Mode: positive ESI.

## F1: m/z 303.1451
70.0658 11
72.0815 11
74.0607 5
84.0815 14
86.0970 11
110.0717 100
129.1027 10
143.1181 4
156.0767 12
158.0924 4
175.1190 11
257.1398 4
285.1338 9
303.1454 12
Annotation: Likely formula C15H18N4O3 ([M+H]+, ion C15H19N4O3+). Class: Carboxylic acids and derivatives. (p = 0.90). RT 0.4 min.
Possible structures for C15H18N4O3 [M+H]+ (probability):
- Histidinyl-Phenylalanine, NC(Cc1cnc[nH]1)C(=O)NC(Cc1ccccc1)C(=O)O, p=0.17
- Phe-his, NC(Cc1ccccc1)C(=O)NC(Cc1cnc[nH]1)C(=O)O, p=0.06
- other, p=0.77
Peak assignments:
- 303.1454 precursor
- 257.1398 C14H17N4O+ (loss of CH2O2)
- 158.0924 C6H12N3O2+ (loss of C9H7NO)
- 156.0767 C6H10N3O2+ (loss of C9H9NO)
- 143.1181 C7H15N2O+ (loss of C8H4N2O2)
- 129.1027 C6H13N2O+ (loss of C9H6N2O2)
- 110.0717 C5H8N3+ (loss of C10H11NO3)
- 86.0970 C5H12N+
- 84.0815 C5H10N+
- 74.0607 C3H8NO+
- 72.0815 C4H10N+
- 70.0658 C4H8N+

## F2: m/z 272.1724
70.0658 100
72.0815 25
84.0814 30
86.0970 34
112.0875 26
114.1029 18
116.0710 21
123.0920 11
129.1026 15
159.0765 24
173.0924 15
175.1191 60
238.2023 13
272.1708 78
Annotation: Likely formula C11H21N5O3 ([M+H]+, ion C11H22N5O3+). Class: Carboxylic acids and derivatives. (p = 0.95). RT 0.4 min.
Possible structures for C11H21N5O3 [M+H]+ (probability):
- NC(N)=NCCCC(N)C(=O)N1CCCC1C(=O)O, p=0.08
- Prolylarginine, N=C(N)NCCCC(NC(=O)C1CCCN1)C(=O)O, p=0.04
- other, p=0.88
Peak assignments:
- 272.1708 precursor
- 175.1191 C6H15N4O2+ (loss of C5H7NO)
- 173.0924 C7H13N2O3+ (loss of C4H9N3)
- 159.0765 C6H11N2O3+ (loss of C5H11N3)
- 129.1026 C6H13N2O+ (loss of C5H9N3O2)
- 123.0920 C7H11N2+ (loss of C4H11N3O3)
- 116.0710 C5H10NO2+ (loss of C6H12N4O)
- 114.1029 C5H12N3+ (loss of C6H10N2O3)
- 112.0875 C5H10N3+ (loss of C6H12N2O3)
- 86.0970 C5H12N+ (loss of C6H10N4O3)
- 84.0814 C5H10N+ (loss of C6H12N4O3)
- 72.0815 C4H10N+
- 70.0658 C4H8N+

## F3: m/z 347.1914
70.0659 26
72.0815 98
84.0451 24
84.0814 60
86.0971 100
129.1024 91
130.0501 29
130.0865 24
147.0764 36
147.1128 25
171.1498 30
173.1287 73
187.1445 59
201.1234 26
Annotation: Likely formula C14H26N4O6 ([M+H]+, ion C14H27N4O6+). Class: Polypeptides. (p = 0.96). RT 0.4 min.
Peak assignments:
- 201.1234 C9H17N2O3+ (loss of C5H10N2O3)
- 187.1445 C9H19N2O2+ (loss of C5H8N2O4)
- 173.1287 C8H17N2O2+ (loss of C6H10N2O4)
- 171.1498 C9H19N2O+ (loss of C5H8N2O5)
- 147.1128 C6H15N2O2+
- 147.0764 C5H11N2O3+
- 130.0865 C6H12NO2+
- 130.0501 C5H8NO3+
- 129.1024 C6H13N2O+
- 86.0971 C5H12N+
- 84.0814 C5H10N+
- 84.0451 C4H6NO+
- 72.0815 C4H10N+
- 70.0659 C4H8N+

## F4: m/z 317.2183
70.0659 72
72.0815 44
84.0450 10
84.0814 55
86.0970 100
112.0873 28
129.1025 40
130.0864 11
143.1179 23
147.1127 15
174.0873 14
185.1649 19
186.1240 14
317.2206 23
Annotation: Likely formula C14H28N4O4 ([M+H]+, ion C14H29N4O4+). Class: Polypeptides. (p = 0.97). RT 0.5 min.
Peak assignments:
- 317.2206 precursor
- 186.1240 C8H16N3O2+ (loss of C6H13NO2)
- 185.1649 C10H21N2O+ (loss of C4H8N2O3)
- 174.0873 C6H12N3O3+ (loss of C8H17NO)
- 147.1127 C6H15N2O2+ (loss of C8H14N2O2)
- 143.1179 C7H15N2O+ (loss of C7H14N2O3)
- 130.0864 C6H12NO2+ (loss of C8H17N3O2)
- 129.1025 C6H13N2O+ (loss of C8H16N2O3)
- 112.0873 C5H10N3+
- 86.0970 C5H12N+
- 84.0814 C5H10N+
- 84.0450 C4H6NO+
- 72.0815 C4H10N+
- 70.0659 C4H8N+

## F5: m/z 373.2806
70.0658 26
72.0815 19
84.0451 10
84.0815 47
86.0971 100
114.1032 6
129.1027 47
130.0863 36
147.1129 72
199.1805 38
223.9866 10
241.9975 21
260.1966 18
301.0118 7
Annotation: Neutral formula C18H36N4O4 ([M+H]+); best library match isoleucylisoleucyllysine, SMILES C(=O)(O)C(CCCCN)NC(=O)C(NC(=O)C(N)C(C)CC)C(C)CC. Isomers are not excluded. Compound class: Organic Polymers > Polypeptides. RT 0.5 min.
Peak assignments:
- 260.1966 C12H26N3O3+ (loss of C6H11NO)
- 199.1805 C11H23N2O+ (loss of C7H14N2O3)
- 147.1129 C6H15N2O2+
- 130.0863 C6H12NO2+
- 129.1027 C6H13N2O+
- 86.0971 C5H12N+
- 84.0815 C5H10N+
- 84.0451 C4H6NO+
- 72.0815 C4H10N+
- 70.0658 C4H8N+

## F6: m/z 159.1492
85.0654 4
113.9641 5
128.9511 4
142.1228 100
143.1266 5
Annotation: Likely formula C8H18N2O ([M+H]+, ion C8H19N2O+). (p = 0.94). RT 0.5 min.
Possible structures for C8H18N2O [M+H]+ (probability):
- N-(3-aminopropyl)pentanamide, CCCCC(=O)NCCCN (in silico), p=0.05
- putrescine-C4:0, CCCC(=O)NCCCCN, p=0.05
- 5-amino-N-propylpentanamide, CCCNC(=O)CCCCN, p=0.03
- other, p=0.87
Peak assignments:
- 142.1228 C8H16NO+ (loss of NH3)
- 85.0654 C5H9O+ (loss of C3H10N2)

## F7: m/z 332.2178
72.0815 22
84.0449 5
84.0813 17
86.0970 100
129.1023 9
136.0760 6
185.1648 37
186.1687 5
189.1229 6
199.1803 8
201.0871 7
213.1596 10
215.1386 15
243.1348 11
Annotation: Likely formula C15H29N3O5 ([M+H]+, ion C15H30N3O5+). (p = 0.96). RT 0.7 min.
Possible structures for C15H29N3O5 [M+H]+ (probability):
- Leu-Val-Thr, CC(C)CC(N)C(=O)NC(C(=O)NC(C(=O)O)C(C)O)C(C)C, p=0.09
- Ile-Val-Thr, CCC(C)C(N)C(=O)NC(C(=O)NC(C(=O)O)C(C)O)C(C)C, p=0.03
- other, p=0.88
Peak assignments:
- 243.1348 C11H19N2O4+ (loss of C4H11NO)
- 215.1386 C10H19N2O3+ (loss of C5H11NO2)
- 213.1596 C11H21N2O2+ (loss of C4H9NO3)
- 201.0871 C8H13N2O4+ (loss of C7H17NO)
- 199.1803 C11H23N2O+ (loss of C4H7NO4)
- 189.1229 C8H17N2O3+ (loss of C7H13NO2)
- 185.1648 C10H21N2O+ (loss of C5H9NO4)
- 136.0760 C8H10NO+ (loss of C7H20N2O4)
- 129.1023 C6H13N2O+
- 86.0970 C5H12N+
- 84.0813 C5H10N+
- 84.0449 C4H6NO+
- 72.0815 C4H10N+

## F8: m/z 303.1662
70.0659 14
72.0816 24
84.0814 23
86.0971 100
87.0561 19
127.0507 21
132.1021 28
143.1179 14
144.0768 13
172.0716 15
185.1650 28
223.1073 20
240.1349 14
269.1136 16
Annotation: Likely formula C12H22N4O5 ([M+H]+, ion C12H23N4O5+). (p = 0.97). RT 0.7 min.
Possible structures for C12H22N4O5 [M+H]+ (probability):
- Asn-Gly-Ile, CCC(C)C(NC(=O)CNC(=O)C(N)CC(N)=O)C(=O)O, p=0.11
- Asn-Gly-Leu, CC(C)CC(NC(=O)CNC(=O)C(N)CC(N)=O)C(=O)O, p=0.06
- other, p=0.83
Peak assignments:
- 240.1349 C11H18N3O3+ (loss of CH5NO2)
- 223.1073 C11H15N2O3+ (loss of CH8N2O2)
- 185.1650 C10H21N2O+ (loss of C2H2N2O4)
- 172.0716 C6H10N3O3+ (loss of C6H13NO2)
- 144.0768 C5H10N3O2+ (loss of C7H13NO3)
- 143.1179 C7H15N2O+ (loss of C5H8N2O4)
- 132.1021 C6H14NO2+ (loss of C6H9N3O3)
- 127.0507 C5H7N2O2+ (loss of C7H16N2O3)
- 87.0561 C3H7N2O+
- 86.0971 C5H12N+
- 84.0814 C5H10N+
- 72.0816 C4H10N+
- 70.0659 C4H8N+

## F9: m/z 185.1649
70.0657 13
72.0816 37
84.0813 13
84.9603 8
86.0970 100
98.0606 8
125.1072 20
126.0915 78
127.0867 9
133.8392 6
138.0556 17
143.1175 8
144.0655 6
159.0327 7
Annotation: The ion is C10H21N2O+. Class: Carboxylic acids and derivatives. (p = 1.00). RT 0.7 min.
Peak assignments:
- 143.1175 C7H15N2O+ (loss of C3H6)
- 127.0867 C6H11N2O+ (loss of C4H10)
- 126.0915 C7H12NO+ (loss of C3H9N)
- 125.1072 C7H13N2+ (loss of C3H8O)
- 98.0606 C5H8NO+ (loss of C5H13N)
- 86.0970 C5H12N+ (loss of C5H9NO)
- 84.0813 C5H10N+ (loss of C5H11NO)
- 72.0816 C4H10N+ (loss of C6H11NO)
- 70.0657 C4H8N+ (loss of C6H13NO)

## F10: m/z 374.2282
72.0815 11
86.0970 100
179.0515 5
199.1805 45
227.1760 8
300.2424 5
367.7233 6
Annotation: Likely formula C17H31N3O6 ([M+H]+, ion C17H32N3O6+). (p = 0.97). RT 1.0 min.
Possible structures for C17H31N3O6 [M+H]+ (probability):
- Ile-Ile-Glu, CCC(C)C(N)C(=O)NC(C(=O)NC(CCC(=O)O)C(=O)O)C(C)CC, p=0.06
- Leu-Leu-Glu, CC(C)CC(N)C(=O)NC(CC(C)C)C(=O)NC(CCC(=O)O)C(=O)O, p=0.06
- Ile-Leu-Glu, CCC(C)C(N)C(=O)NC(CC(C)C)C(=O)NC(CCC(=O)O)C(=O)O, p=0.05
- other, p=0.83
Peak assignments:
- 227.1760 C12H23N2O2+ (loss of C5H9NO4)
- 199.1805 C11H23N2O+ (loss of C6H9NO5)
- 86.0970 C5H12N+
- 72.0815 C4H10N+

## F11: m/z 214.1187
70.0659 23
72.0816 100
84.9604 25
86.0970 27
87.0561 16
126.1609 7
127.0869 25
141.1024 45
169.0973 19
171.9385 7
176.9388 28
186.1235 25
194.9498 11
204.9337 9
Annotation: The ion is C9H16N3O3+. Class: Carboxylic acids and derivatives. (p = 0.92). RT 2.0 min.
Possible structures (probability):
- Asn-Val, CC(C)C(NC(=O)C(N)CC(N)=O)C(=O)O as [M+H-H2O]+, p=0.14
- 2-[(2S,5S)-3,6-dioxo-5-propan-2-ylpiperazin-2-yl]acetamide, CC(C)C1NC(=O)C(CC(N)=O)NC1=O as [M+H]+ (in silico), p=0.07
- other, p=0.79
Peak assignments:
- 186.1235 C8H16N3O2+ (loss of CO)
- 169.0973 C8H13N2O2+ (loss of CH3NO)
- 141.1024 C7H13N2O+ (loss of C2H3NO2)
- 127.0869 C6H11N2O+ (loss of C3H5NO2)
- 87.0561 C3H7N2O+ (loss of C6H9NO2)
- 86.0970 C5H12N+ (loss of C4H4N2O3)
- 72.0816 C4H10N+ (loss of C5H6N2O3)
- 70.0659 C4H8N+ (loss of C5H8N2O3)

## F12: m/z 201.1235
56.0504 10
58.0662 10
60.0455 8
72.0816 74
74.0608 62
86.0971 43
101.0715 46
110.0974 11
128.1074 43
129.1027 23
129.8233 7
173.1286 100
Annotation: The ion is C9H17N2O3+. Class: Carboxylic acids and derivatives. (p = 0.99). RT 2.0 min.
Possible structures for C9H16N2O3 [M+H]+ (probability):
- 3-[(1R)-1-hydroxyethyl]-6-propan-2-ylpiperazine-2,5-dione, CC(C)C1NC(=O)C(C(C)O)NC1=O, p=0.26
- other, p=0.74
Peak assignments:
- 173.1286 C8H17N2O2+ (loss of CO)
- 129.1027 C6H13N2O+ (loss of C3H4O2)
- 128.1074 C7H14NO+ (loss of C2H3NO2)
- 110.0974 C7H12N+ (loss of C2H5NO3)
- 101.0715 C4H9N2O+ (loss of C5H8O2)
- 86.0971 C5H12N+ (loss of C4H5NO3)
- 74.0608 C3H8NO+ (loss of C6H9NO2)
- 72.0816 C4H10N+ (loss of C5H7NO3)
- 60.0455 C2H6NO+ (loss of C7H11NO2)
- 58.0662 C3H8N+ (loss of C6H9NO3)
- 56.0504 C3H6N+ (loss of C6H11NO3)

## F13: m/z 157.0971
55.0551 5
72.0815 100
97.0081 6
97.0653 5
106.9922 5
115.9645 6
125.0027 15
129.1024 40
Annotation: The ion is C7H13N2O2+. (p = 1.00). RT 2.1 min.
Peak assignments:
- 129.1024 C6H13N2O+ (loss of CO)
- 97.0653 C6H9O+ (loss of CH4N2O)
- 72.0815 C4H10N+ (loss of C3H3NO2)
- 55.0551 C4H7+ (loss of C3H6N2O2)

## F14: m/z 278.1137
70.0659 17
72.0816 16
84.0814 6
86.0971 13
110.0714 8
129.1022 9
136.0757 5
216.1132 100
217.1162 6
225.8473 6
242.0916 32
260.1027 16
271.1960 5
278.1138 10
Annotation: The ion is C13H16N3O4+. (p = 0.99). RT 2.3 min.
Peak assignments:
- 278.1138 precursor
- 260.1027 C13H14N3O3+ (loss of H2O)
- 216.1132 C12H14N3O+ (loss of CH2O3)
- 136.0757 C8H10NO+ (loss of C5H6N2O3)
- 110.0714 C5H8N3+ (loss of C8H8O4)
- 86.0971 C5H12N+ (loss of C8H4N2O4)
- 84.0814 C5H10N+ (loss of C8H6N2O4)
- 72.0816 C4H10N+
- 70.0659 C4H8N+

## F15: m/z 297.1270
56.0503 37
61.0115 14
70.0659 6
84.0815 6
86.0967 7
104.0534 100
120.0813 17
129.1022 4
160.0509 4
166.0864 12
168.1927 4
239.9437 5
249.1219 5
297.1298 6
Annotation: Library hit: H-Met-Phe-OH; C14H20N2O3S; [M+H]+; CSCCC(N)C(=O)NC(Cc1ccccc1)C(=O)O. Isomers are not excluded. Belongs to Organic acids and derivatives / Carboxylic acids and derivatives. RT 2.4 min.
Peak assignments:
- 297.1298 precursor
- 166.0864 C9H12NO2+ (loss of C5H9NOS)
- 120.0813 C8H10N+ phenylalanine immonium
- 104.0534 C4H10NS+ (loss of C10H11NO3)
- 86.0967 C5H12N+
- 84.0815 C5H10N+
- 70.0659 C4H8N+
- 61.0115 C2H5S+
- 56.0503 C3H6N+

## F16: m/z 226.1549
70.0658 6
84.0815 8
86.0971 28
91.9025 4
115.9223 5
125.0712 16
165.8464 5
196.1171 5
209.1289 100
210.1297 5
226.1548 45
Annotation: Likely formula C11H19N3O2 ([M+H]+, ion C11H20N3O2+). (p = 0.94). RT 2.4 min.
Possible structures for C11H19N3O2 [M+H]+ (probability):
- NCCCCC1NC(=O)C2CCCN2C1=O, p=0.40
- other, p=0.60
Peak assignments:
- 226.1548 precursor
- 209.1289 C11H17N2O2+ (loss of NH3)
- 125.0712 C6H9N2O+ (loss of C5H11NO)
- 86.0971 C5H12N+ (loss of C6H8N2O2)
- 84.0815 C5H10N+ (loss of C6H10N2O2)
- 70.0658 C4H8N+ (loss of C7H12N2O2)

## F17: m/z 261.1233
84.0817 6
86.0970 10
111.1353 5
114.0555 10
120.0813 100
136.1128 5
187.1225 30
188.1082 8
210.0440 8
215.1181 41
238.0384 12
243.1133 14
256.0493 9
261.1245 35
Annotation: Likely formula C14H16N2O3 ([M+H]+, ion C14H17N2O3+). Class: Carboxylic acids and derivatives. (p = 0.94). RT 2.8 min.
Possible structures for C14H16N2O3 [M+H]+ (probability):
- cyclo(-L-Phe-D-6-Hyp), O=C1C(Cc2ccccc2)N=C(O)C2(O)CCCN12, p=0.48
- 3S-hydroxylcyclo(S-Pro-S-Phe), O=C1NC(Cc2ccccc2)C(=O)N2C(O)CCC12, p=0.17
- cyclo(Phe-4-Hyp), O=C1C(Cc2ccccc2)N=C(O)C2CC(O)CN12, p=0.09
- other, p=0.26
Peak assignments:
- 261.1245 precursor
- 243.1133 C14H15N2O2+ (loss of H2O)
- 215.1181 C13H15N2O+ (loss of CH2O2)
- 188.1082 C12H14NO+ (loss of C2H3NO2)
- 187.1225 C12H15N2+ (loss of C2H2O3)
- 136.1128 C9H14N+ (loss of C5H3NO3)
- 120.0813 C8H10N+ (loss of C6H7NO3)
- 114.0555 C5H8NO2+ (loss of C9H9NO)
- 86.0970 C5H12N+ (loss of C9H5NO3)
- 84.0817 C5H10N+ (loss of C9H7NO3)

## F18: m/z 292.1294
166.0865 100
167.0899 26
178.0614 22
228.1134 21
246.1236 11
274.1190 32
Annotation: Likely formula C14H17N3O4 ([M+H]+, ion C14H18N3O4+). (p = 0.89). RT 3.0 min.
Peak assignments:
- 274.1190 C14H16N3O3+ (loss of H2O)
- 246.1236 C13H16N3O2+ (loss of CH2O2)
- 228.1134 C13H14N3O+ (loss of CH2O2 + H2O)
- 178.0614 C8H8N3O2+ (loss of C6H10O2)
- 166.0865 C9H12NO2+ (loss of C5H6N2O2)

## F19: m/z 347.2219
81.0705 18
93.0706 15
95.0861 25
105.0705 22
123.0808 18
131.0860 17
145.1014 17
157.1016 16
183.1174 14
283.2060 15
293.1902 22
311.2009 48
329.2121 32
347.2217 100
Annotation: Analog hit: Gitoxigenin | CC12CCC(O)CC1CCC1C2CCC2(C)C(C3=CC(=O)OC3)C(O)CC12O | [M+H-H2O]+ | delta -26.0157 | -C2H2. That gives C21H31O4+. Treat the relationship as a lead only. RT 3.1 min.
Peak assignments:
- 347.2217 precursor
- 329.2121 C21H29O3+ (loss of H2O)
- 311.2009 C21H27O2+ (loss of 2 H2O)
- 293.1902 C21H25O+ (loss of 3 H2O)
- 283.2060 C20H27O+ (loss of CH2O2 + H2O)
- 183.1174 C14H15+ (loss of C7H16O4)
- 157.1016 C12H13+ (loss of C9H18O4)
- 145.1014 C11H13+
- 131.0860 C10H11+
- 123.0808 C8H11O+
- 105.0705 C8H9+
- 95.0861 C7H11+
- 93.0706 C7H9+
- 81.0705 C6H9+

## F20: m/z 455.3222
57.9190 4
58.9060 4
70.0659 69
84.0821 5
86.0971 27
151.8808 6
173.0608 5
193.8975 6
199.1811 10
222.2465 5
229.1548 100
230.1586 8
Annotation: The ion is C23H43N4O5+. Class: Polypeptides. (p = 1.00). RT 3.3 min.
Peak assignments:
- 229.1548 C11H21N2O3+
- 199.1811 C11H23N2O+
- 173.0608 C11H9O2+
- 86.0971 C5H12N+
- 70.0659 C4H8N+

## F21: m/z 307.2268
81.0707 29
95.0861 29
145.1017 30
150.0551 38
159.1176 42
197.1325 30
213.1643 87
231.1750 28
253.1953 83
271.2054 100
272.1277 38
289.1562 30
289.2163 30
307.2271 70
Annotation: The ion is C19H31O3+. (p = 0.99). RT 3.5 min.
Peak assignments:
- 307.2271 precursor
- 289.2163 C19H29O2+ (loss of H2O)
- 271.2054 C19H27O+ (loss of 2 H2O)
- 253.1953 C19H25+ (loss of 3 H2O)
- 231.1750 C16H23O+ (loss of C3H8O2)
- 213.1643 C16H21+ (loss of C3H10O3)
- 159.1176 C12H15+ (loss of C7H16O3)
- 145.1017 C11H13+ (loss of C8H18O3)
- 95.0861 C7H11+
- 81.0707 C6H9+

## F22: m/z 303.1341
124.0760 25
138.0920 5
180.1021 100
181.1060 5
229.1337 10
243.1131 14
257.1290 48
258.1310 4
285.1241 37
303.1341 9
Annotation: Likely formula C16H18N2O4 ([M+H]+, ion C16H19N2O4+). (p = 0.92). RT 3.6 min.
Possible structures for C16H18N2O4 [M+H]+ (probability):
- C=CC1=C(C)C(=CC2=C(C)C(CCC(=O)O)C(=O)N2)NC1=O, p=0.17
- other, p=0.83
Peak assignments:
- 303.1341 precursor
- 285.1241 C16H17N2O3+ (loss of H2O)
- 257.1290 C15H17N2O2+ (loss of CH2O2)
- 243.1131 C14H15N2O2+ (loss of C2H4O2)
- 229.1337 C14H17N2O+ (loss of C2H2O3)
- 180.1021 C10H14NO2+ (loss of C6H5NO2)
- 138.0920 C8H12NO+ (loss of C8H7NO3)
- 124.0760 C7H10NO+ (loss of C9H9NO3)

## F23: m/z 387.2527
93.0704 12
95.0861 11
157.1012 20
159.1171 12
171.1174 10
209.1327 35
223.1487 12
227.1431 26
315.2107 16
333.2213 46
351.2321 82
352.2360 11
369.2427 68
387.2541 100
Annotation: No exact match. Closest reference: 3alpha,6beta,7beta,12alpha-Tetrahydroxy-5beta-cholan-24-oic Acid, CC(CCC(=O)O)C1CCC2C3C(O)C(O)C4CC(O)CCC4(C)C3CC(O)C12C ([M+H-2H2O]+ 389.2686), shifted by -2.0157 (-H2). That gives C24H35O4+. Treat the relationship as a lead only. RT 4.0 min.
Peak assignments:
- 387.2541 precursor
- 369.2427 C24H33O3+ (loss of H2O)
- 351.2321 C24H31O2+ (loss of 2 H2O)
- 333.2213 C24H29O+ (loss of 3 H2O)
- 315.2107 C24H27+ (loss of H8O4)
- 227.1431 C16H19O+ (loss of C8H16O3)
- 223.1487 C17H19+ (loss of C7H16O4)
- 209.1327 C16H17+ (loss of C8H18O4)
- 171.1174 C13H15+
- 159.1171 C12H15+
- 157.1012 C12H13+
- 95.0861 C7H11+
- 93.0704 C7H9+

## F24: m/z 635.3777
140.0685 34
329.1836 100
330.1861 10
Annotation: The ion is C34H52N4NaO6+. Class: Benzene and substituted derivatives. (p = 0.98). RT 4.1 min.
Peak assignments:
- 140.0685 C5H11NNaO2+

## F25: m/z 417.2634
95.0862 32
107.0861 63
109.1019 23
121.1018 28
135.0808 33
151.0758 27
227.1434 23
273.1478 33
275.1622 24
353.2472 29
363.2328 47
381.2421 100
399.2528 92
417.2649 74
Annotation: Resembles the [M+H-H2O]+ spectrum of Gitoxigenin (CC12CCC(O)CC1CCC1C2CCC2(C)C(C3=CC(=O)OC3)C(O)CC12O, m/z 373.2373); the precursor differs by +C2H4O. Ion formula C25H37O5+. Treat the relationship as a lead only. RT 4.2 min.
Peak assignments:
- 417.2649 precursor
- 399.2528 C25H35O4+ (loss of H2O)
- 381.2421 C25H33O3+ (loss of 2 H2O)
- 363.2328 C25H31O2+ (loss of 3 H2O)
- 353.2472 C24H33O2+ (loss of CH2O2 + H2O)
- 227.1434 C16H19O+ (loss of C9H18O4)
- 135.0808 C9H11O+
- 121.1018 C9H13+
- 109.1019 C8H13+
- 107.0861 C8H11+
- 95.0862 C7H11+

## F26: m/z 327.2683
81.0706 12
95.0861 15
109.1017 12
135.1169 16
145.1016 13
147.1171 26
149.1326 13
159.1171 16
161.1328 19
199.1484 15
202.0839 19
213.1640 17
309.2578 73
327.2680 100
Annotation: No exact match. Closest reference: Lithocholic acid, CC(CCC(=O)O)C1CCC2C3CCC4CC(O)CCC4(C)C3CCC12C ([M+H-2H2O]+ 341.2839), shifted by -14.0157 (-CH2). Ion formula C23H35O+. The link is tentative. RT 4.5 min.
Peak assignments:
- 327.2680 precursor
- 309.2578 C23H33+ (loss of H2O)
- 213.1640 C16H21+ (loss of C7H14O)
- 199.1484 C15H19+ (loss of C8H16O)
- 161.1328 C12H17+ (loss of C11H18O)
- 159.1171 C12H15+ (loss of C11H20O)
- 149.1326 C11H17+ (loss of C12H18O)
- 147.1171 C11H15+ (loss of C12H20O)
- 145.1016 C11H13+ (loss of C12H22O)
- 135.1169 C10H15+ (loss of C13H20O)
- 109.1017 C8H13+
- 95.0861 C7H11+
- 81.0706 C6H9+

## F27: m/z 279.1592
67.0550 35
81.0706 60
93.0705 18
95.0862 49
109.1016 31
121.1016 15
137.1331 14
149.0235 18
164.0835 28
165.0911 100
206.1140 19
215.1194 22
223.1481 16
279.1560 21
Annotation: Likely formula C16H22O4 ([M+H]+, ion C16H23O4+). (p = 0.94). RT 4.6 min.
Possible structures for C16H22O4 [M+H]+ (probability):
- alpha-Cehc, Cc1c(C)c2c(c(C)c1O)CCC(C)(CCC(=O)O)O2, p=0.13
- alpha-tocopheronolactone, Cc1c(C)c(O)c(CCC2(C)CCC(=O)O2)c(C)c1O, p=0.10
- CC(=O)OCC1(C)CCc2c(C)c(O)c(C)c(C)c2O1, p=0.04
- other, p=0.73
Peak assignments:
- 165.0911 C10H13O2+ (loss of C6H10O2)
- 164.0835 C10H12O2+•
- 149.0235 C8H5O3+ (loss of C8H18O)
- 137.1331 C10H17+ (loss of C6H6O4)
- 121.1016 C9H13+ (loss of C7H10O4)
- 109.1016 C8H13+ (loss of C8H10O4)
- 95.0862 C7H11+ (loss of C9H12O4)
- 93.0705 C7H9+ (loss of C9H14O4)
- 81.0706 C6H9+ (loss of C10H14O4)
- 67.0550 C5H7+

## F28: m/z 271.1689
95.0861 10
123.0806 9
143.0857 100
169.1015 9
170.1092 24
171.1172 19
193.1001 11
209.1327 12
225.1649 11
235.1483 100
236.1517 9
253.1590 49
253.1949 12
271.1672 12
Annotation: The ion is C18H23O2+. (p = 0.99). RT 4.6 min.
Peak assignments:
- 271.1672 precursor
- 253.1590 C18H21O+ (loss of H2O)
- 235.1483 C18H19+ (loss of 2 H2O)
- 225.1649 C17H21+ (loss of CH2O2)
- 209.1327 C16H17+ (loss of C2H6O2)
- 171.1172 C13H15+ (loss of C5H8O2)
- 170.1092 C13H14+•
- 169.1015 C13H13+ (loss of C5H10O2)
- 143.0857 C11H11+ (loss of C7H12O2)
- 123.0806 C8H11O+ (loss of C10H12O)
- 95.0861 C7H11+ (loss of C11H12O2)

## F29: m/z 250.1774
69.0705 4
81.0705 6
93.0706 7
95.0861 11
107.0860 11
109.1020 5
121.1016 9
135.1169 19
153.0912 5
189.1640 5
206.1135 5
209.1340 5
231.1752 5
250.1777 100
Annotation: The ion is C13H25NNaO2+. This ion alone may not settle the call. (p = 0.95). RT 4.7 min.
Peak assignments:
- 250.1777 precursor
- 153.0912 C9H13O2+ (loss of C4H12NNa)
- 135.1169 C10H15+ (loss of C3H10NNaO2)
- 121.1016 C9H13+ (loss of C4H12NNaO2)
- 109.1020 C8H13+ (loss of C5H12NNaO2)
- 107.0860 C8H11+ (loss of C5H14NNaO2)
- 95.0861 C7H11+ (loss of C6H14NNaO2)
- 93.0706 C7H9+ (loss of C6H16NNaO2)
- 81.0705 C6H9+ (loss of C7H16NNaO2)
- 69.0705 C5H9+ (loss of C8H16NNaO2)

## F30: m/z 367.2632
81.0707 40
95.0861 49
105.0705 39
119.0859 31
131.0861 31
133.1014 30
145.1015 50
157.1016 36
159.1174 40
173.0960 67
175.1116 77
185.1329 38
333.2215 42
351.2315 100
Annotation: Ion formula probably C25H35O2+. (p = 0.78). RT 4.8 min.
Peak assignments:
- 351.2315 C24H31O2+ (loss of CH4)
- 333.2215 C24H29O+ (loss of CH6O)
- 185.1329 C14H17+ (loss of C11H18O2)
- 175.1116 C12H15O+ (loss of C13H20O)
- 173.0960 C12H13O+ (loss of C13H22O)
- 159.1174 C12H15+
- 157.1016 C12H13+
- 145.1015 C11H13+
- 133.1014 C10H13+
- 131.0861 C10H11+
- 119.0859 C9H11+
- 105.0705 C8H9+
- 95.0861 C7H11+
- 81.0707 C6H9+

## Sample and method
Organism: Rattus norvegicus
Acquired on: Q Exactive
Preparation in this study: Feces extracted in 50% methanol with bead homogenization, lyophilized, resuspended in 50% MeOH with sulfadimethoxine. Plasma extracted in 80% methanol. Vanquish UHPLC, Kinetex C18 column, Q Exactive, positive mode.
Sample metadata: extract: methanol-water methanol-water (1:1); treatment: control diet; sleep: ad libitum; strain: Sprague Dawley; material: feces; latitude and longitude as deposited: 42.06 N, 87.67 W; time: time point 4; method: C18 reverse phase, positive mode, Q Exactive
Dataset: ONR Primary - Stool and Plasma
